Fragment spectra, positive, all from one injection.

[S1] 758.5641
(95.0812 2); (98.9858 1); (124.9978 6); (184.0736 4) = C12H10NO+; (344.9630 1); (369.1218 1); (371.3021 1); (419.9868 1); (430.0749 1); (438.9328 1); (496.3611 1); (504.3199 1); (534.4274 1) = C29H61NO5P+; (546.0773 1); (562.5083 1); (611.4596 1); (651.5059 1) = C39H72O5P+; (663.4276 1); (669.7756 1); (692.6918 1); (694.8611 1); (741.4834 1); (754.3478 1); (754.5742 1); (755.9521 1); (756.6069 1); (758.5706 100) = precursor
Annotation: Lipid: PC 34:2 (C42H80NO8P, [M+H]+). Sum composition; the individual chains are not resolved. Elutes at 12.2 min.

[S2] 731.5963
(98.9801 2); (104.1106 4); (124.9956 30); (184.0731 35) = C5H15NO4P+; (311.8479 4); (313.2510 3) = C22H33O+; (385.3964 2); (633.4002 5); (642.3385 3); (644.4156 4); (648.4267 3); (652.4893 3); (658.7822 2); (685.4402 2); (687.4792 3); (696.4505 2); (713.4705 3); (713.6235 4); (714.4867 4); (714.7164 3); (715.4785 10); (716.1967 3); (716.4639 6); (717.4582 3); (728.4661 4); (729.5518 9); (729.7574 3); (731.5990 100) = precursor
Annotation: Fragments are those of a sphingomyelin. Mass fits SM 36:1;O2, C41H83N2O6P, as [M+H]+. Elutes at 11.7 min.

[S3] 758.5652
(98.9614 1); (124.9974 8); (135.1126 1); (184.0724 5) = C5H15NO4P+; (353.2017 1); (369.3055 1); (447.7027 1); (459.6777 1); (478.7395 1); (496.3734 1) = C25H55NO6P+; (497.3331 1) = C28H50O5P+; (504.0974 1); (506.1213 1); (586.3802 1) = C31H57NO7P+; (647.1837 1); (698.6075 1); (741.5292 1); (743.5241 1); (754.5101 1); (754.7542 1); (755.7758 1); (756.5953 1); (758.5671 100) = precursor
Annotation: Fragments are those of a phosphatidylcholine. Mass fits PC 34:2, C42H80NO8P, as [M+H]+. Elutes at 12.5 min.

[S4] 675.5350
(104.0007 6); (104.1077 9); (121.0987 5); (124.9997 28) = C2H6O4P+; (184.0740 18) = C12H10NO+; (305.1697 3); (319.9782 4); (330.9856 3); (339.9810 3); (347.0200 5); (352.1730 4); (372.2499 4) = C16H39NO6P+; (391.1202 3); (503.9053 3); (504.1787 4); (510.9238 3); (534.0575 4); (535.4401 6); (579.0346 3); (614.3614 3); (616.8810 4); (625.1891 4); (630.1863 3); (656.0646 3); (657.5475 7); (659.4418 3); (673.4465 3); (675.5338 100) = precursor
Annotation: sphingomyelin; SM 32:1;O2; C37H75N2O6P; [M+H]+. Elutes at 8.2 min.

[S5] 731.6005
(104.1004 12); (124.9988 28) = C2H6O4P+; (184.0706 15); (323.1562 3); (330.3270 5); (345.9942 4); (353.9457 4); (355.2850 4); (367.0064 4); (387.2707 3); (392.9738 3); (441.7871 4); (509.0225 4); (534.3703 3); (590.4991 8); (593.7429 3); (619.1169 3); (626.3989 5); (646.9567 4); (668.4133 3); (669.0222 4); (690.9898 4); (713.0228 6); (724.9468 4); (729.5784 4); (729.6435 4); (729.8843 3); (731.6088 100) = precursor
Annotation: SM 36:1;O2, C41H83N2O6P, [M+H]+; sphingomyelin by its class-specific fragments. Elutes at 8.3 min.

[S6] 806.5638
(86.0889 2); (95.0824 2); (98.9845 7) = H4O4P+; (104.1048 8); (105.0698 2) = C8H9+; (109.0918 2); (123.0771 2); (124.9999 26) = C2H6O4P+; (184.0723 32) = C5H15NO4P+; (185.0625 2); (315.2779 1); (391.3212 1); (468.8774 2); (497.3561 2) = C25H54O7P+; (504.4768 1) = C33H62NO2+; (602.2135 2); (623.6569 2); (627.5365 1); (629.6059 1); (684.7620 2); (703.0611 2); (749.5363 2); (750.5117 2); (761.1573 2); (804.0480 2); (804.5150 1); (804.9705 2); (806.5624 100) = precursor
Annotation: [M+H]+ of PC 38:6, C46H80NO8P (rule-based lipid annotation). Elutes at 10.5 min.

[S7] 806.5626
(105.1142 3); (124.9937 36); (145.0593 5); (184.0708 25) = C9H12O4+•; (314.9901 7); (340.3257 5); (345.9750 4); (390.9760 5); (401.8051 7); (424.9181 4); (465.2277 9) = C24H36NO6P+•; (489.2298 4); (496.3188 4) = C27H47NO5P+; (506.3486 6) = C30H51O4P+•; (506.5420 5); (539.5979 3); (550.3026 7) = C30H47O7P+•; (595.2662 3); (624.4866 4); (634.1752 5); (649.0372 4); (674.4426 4) = C43H63O4P+•; (758.5640 3); (786.6036 3); (803.7315 3); (804.3660 4); (804.9229 3); (806.5714 100) = precursor
Annotation: Fragments are those of a phosphatidylcholine. Mass fits PC 38:6, C46H80NO8P, as [M+H]+. Only the total of carbons and double bonds is known. Elutes at 8.6 min.

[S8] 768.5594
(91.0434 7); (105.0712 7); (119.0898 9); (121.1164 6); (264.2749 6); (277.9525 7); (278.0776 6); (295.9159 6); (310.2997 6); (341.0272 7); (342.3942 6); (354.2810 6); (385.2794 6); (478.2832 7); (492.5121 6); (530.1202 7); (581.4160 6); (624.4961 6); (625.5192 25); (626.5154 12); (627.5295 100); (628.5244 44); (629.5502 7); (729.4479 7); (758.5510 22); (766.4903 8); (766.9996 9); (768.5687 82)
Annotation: Unknown. Elutes at 8.2 min.

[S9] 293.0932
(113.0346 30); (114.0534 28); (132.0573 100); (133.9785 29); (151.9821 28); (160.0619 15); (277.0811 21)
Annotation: No confident match or formula. Elutes at 5.3 min.

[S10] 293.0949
(102.0471 15); (114.0552 50) = C5H8NO2+; (115.9553 27); (132.0668 100) = C8H8N2+•; (132.9127 9); (133.9589 26); (160.0997 23); (161.0654 37)
Annotation: Likely formula C10H16N2O8 ([M+H]+, ion C10H17N2O8+). Elutes at 3.6 min.
Structure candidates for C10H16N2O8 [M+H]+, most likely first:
0.30 EDTA, O=C(O)CN(CCN(CC(=O)O)CC(=O)O)CC(=O)O
0.05 O=COCN(CCN(CC(=O)O)CC(=O)O)CC(=O)O
0.05 O=CC(O)N(CCN(CC(=O)O)CC(=O)O)CC(=O)O
0.60 not listed

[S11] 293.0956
(96.0399 20); (111.1467 16); (114.0550 69) = C5H8NO2+; (115.9684 12); (130.0505 19); (132.0639 100) = C5H10NO3+; (133.0725 15); (151.9813 26) = C2H2NO7+; (160.0464 29); (278.7066 7)
Annotation: C10H16N2O8, seen as [M+H]+; assigned to EDTA, O=C(O)CN(CCN(CC(=O)O)CC(=O)O)CC(=O)O. Likely class: Carboxylic acids and derivatives. Elutes at 2.6 min.
Structure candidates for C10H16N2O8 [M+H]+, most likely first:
0.96 EDTA, O=C(O)CN(CCN(CC(=O)O)CC(=O)O)CC(=O)O
0.04 not listed

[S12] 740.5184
(98.9789 3); (104.1033 4); (107.0793 5); (112.0793 4); (123.1168 4) = C9H15+; (184.0826 5); (282.2757 4) = C18H36NO+; (306.2807 8); (313.2683 12); (330.2759 7) = C22H36NO+; (454.3031 4); (597.4667 7); (598.2068 3); (598.4749 5); (599.4998 100) = C39H67O4+; (600.5070 33) = C35H71NO4P+; (601.5082 50); (602.5308 10); (603.5327 21) = C39H71O4+; (606.8540 3); (737.5811 3); (738.4611 4)
Annotation: Level 3: PE 36:4 | C41H74NO8P | [M+H]+. Elutes at 10.8 min.

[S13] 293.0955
(93.9834 9); (101.0444 30); (102.0421 19); (114.0579 26); (116.0660 23); (132.0680 100) = C8H8N2+•; (133.9933 29); (134.0437 43) = C4H8NO4+; (160.0451 12); (293.0991 22) = precursor
Annotation: Likely formula C10H16N2O8 ([M+H]+, ion C10H17N2O8+). Likely class: Carboxylic acids and derivatives. Elutes at 3.2 min.
Structure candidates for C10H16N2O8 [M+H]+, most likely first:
0.47 EDTA, O=C(O)CN(CCN(CC(=O)O)CC(=O)O)CC(=O)O
0.03 COC(=O)C(O)CC(N)C(=O)NC(CC(=O)O)C(=O)O (in silico)
0.50 not listed

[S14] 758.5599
(124.9979 10); (184.0726 9) = C5H15NO4P+; (268.0580 4); (315.0794 3); (317.9984 3); (331.1459 4); (342.0143 4); (374.0254 4); (375.0877 4); (418.0667 4); (429.9250 4); (432.0337 4); (452.0551 4); (478.7402 3); (562.9796 4); (567.9726 3); (586.0621 4); (592.0900 3); (595.9042 4); (598.8677 3); (674.7561 3); (678.7231 4); (685.8884 3); (686.3474 3); (690.8802 3); (731.1421 3); (735.7673 3); (758.5638 100) = precursor
Annotation: phosphatidylcholine; PC 34:2; C42H80NO8P; [M+H]+. Only the total of carbons and double bonds is known. Elutes at 7.2 min.

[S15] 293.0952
(97.0649 41) = C6H9O+; (114.0533 100) = C5H8NO2+; (116.0407 13); (116.0777 13); (132.0615 93); (133.0696 29); (160.0627 59) = C9H8N2O+•; (291.2775 13)
Annotation: C10H16N2O8, seen as [M+H]+; assigned to EDTA, O=C(O)CN(CCN(CC(=O)O)CC(=O)O)CC(=O)O. Likely class: Carboxylic acids and derivatives. Elutes at 0.9 min.
Structure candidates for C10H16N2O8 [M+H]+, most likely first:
0.90 EDTA, O=C(O)CN(CCN(CC(=O)O)CC(=O)O)CC(=O)O
0.10 not listed

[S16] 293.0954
(85.9854 14); (102.0484 32); (114.0591 44); (115.0704 13); (121.0370 14); (132.0668 100) = C8H8N2+•; (133.9554 5); (160.0466 12); (161.0541 12) = C5H9N2O4+; (247.0762 15); (250.0246 12); (274.1198 5); (293.0979 16) = precursor
Annotation: Likely formula C10H16N2O8 ([M+H]+, ion C10H17N2O8+). Elutes at 2.6 min.
Structure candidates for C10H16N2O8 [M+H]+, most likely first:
0.30 EDTA, O=C(O)CN(CCN(CC(=O)O)CC(=O)O)CC(=O)O
0.05 O=COCN(CCN(CC(=O)O)CC(=O)O)CC(=O)O
0.05 O=CC(O)N(CCN(CC(=O)O)CC(=O)O)CC(=O)O
0.60 not listed

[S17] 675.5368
(98.9880 3); (104.1040 8); (105.1001 2); (124.9991 13) = C2H6O4P+; (135.1071 1); (184.0720 15) = C5H15NO4P+; (185.0773 1); (328.1913 2); (329.1018 2); (329.2429 2); (333.9022 1); (355.2137 1); (359.1680 2); (416.1434 1); (418.1994 1); (464.2875 1); (535.4265 2); (536.4230 2); (587.4297 1); (596.1161 1); (599.4672 1); (613.3286 2); (614.3728 2); (657.5187 9); (658.5379 3); (659.5513 2); (673.2353 2); (675.5350 100) = precursor
Annotation: [M+H]+ of SM 32:1;O2, C37H75N2O6P (rule-based lipid annotation). Elutes at 8.8 min.

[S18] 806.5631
(86.0858 8); (98.9785 12); (104.1012 24); (124.9980 53); (128.0654 5); (184.0734 100); (339.2768 4); (423.2646 5); (425.1901 4); (472.0922 5); (492.7071 4); (502.4962 5) = C34H64NO+; (544.3188 4); (592.3813 4); (625.5187 4); (650.4286 20) = C37H63O7P+•; (651.4318 21) = C37H64O7P+; (652.4335 7); (653.0475 7); (679.5499 5); (681.5422 5); (693.6364 6); (750.4472 4); (751.5294 4); (789.5284 4); (803.9340 10); (804.9741 4); (806.5705 44) = precursor
Annotation: Lipid: PC 38:6 (C46H80NO8P, [M+H]+). Elutes at 11.6 min.

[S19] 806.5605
(86.0715 17); (89.9534 19); (98.9777 51); (179.0810 23) = C7H16O3P+; (184.0731 52) = C5H15NO4P+; (185.1268 22); (302.0146 21); (346.0022 28); (386.9851 23); (497.9358 19); (506.3576 31) = C26H53NO6P+; (506.5305 21); (540.6488 24); (563.1670 26); (566.9465 20); (577.0410 26); (577.5446 23); (581.7856 42); (596.9487 21); (627.6760 18); (676.0695 18); (688.9836 25); (723.9588 24); (733.9905 19); (748.6765 22); (773.1568 23); (802.1508 17); (806.5637 100) = precursor
Annotation: [M+H]+ of PC 38:6, C46H80NO8P (rule-based lipid annotation). Only the total of carbons and double bonds is known. Elutes at 8.0 min.

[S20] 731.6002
(86.0936 2); (98.9844 1) = H4O4P+; (104.1002 8); (124.9984 23); (143.0145 2); (184.0725 19) = C5H15NO4P+; (229.0566 1) = C5H14N2O6P+; (353.3292 1); (395.3847 1) = C26H51O2+; (409.4546 1); (437.2626 1); (479.2916 2); (494.6971 1); (496.3365 1); (527.8808 1); (575.4636 1); (589.5325 3); (590.4966 1); (591.5181 2) = C33H72N2O4P+; (673.7921 1); (687.0519 1); (712.3900 2); (714.5928 2); (728.5660 3); (729.1685 1); (729.5496 3); (729.9525 1); (731.5985 100) = precursor
Annotation: Lipid: SM 36:1;O2 (C41H83N2O6P, [M+H]+). Only the total of carbons and double bonds is known. Elutes at 9.4 min.

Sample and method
MS platform: micrOTOF-Q II
Run type: blank
Title: Study on the metabolomics and lipidomics approach of cells infected by SARS-CoV-2 virus
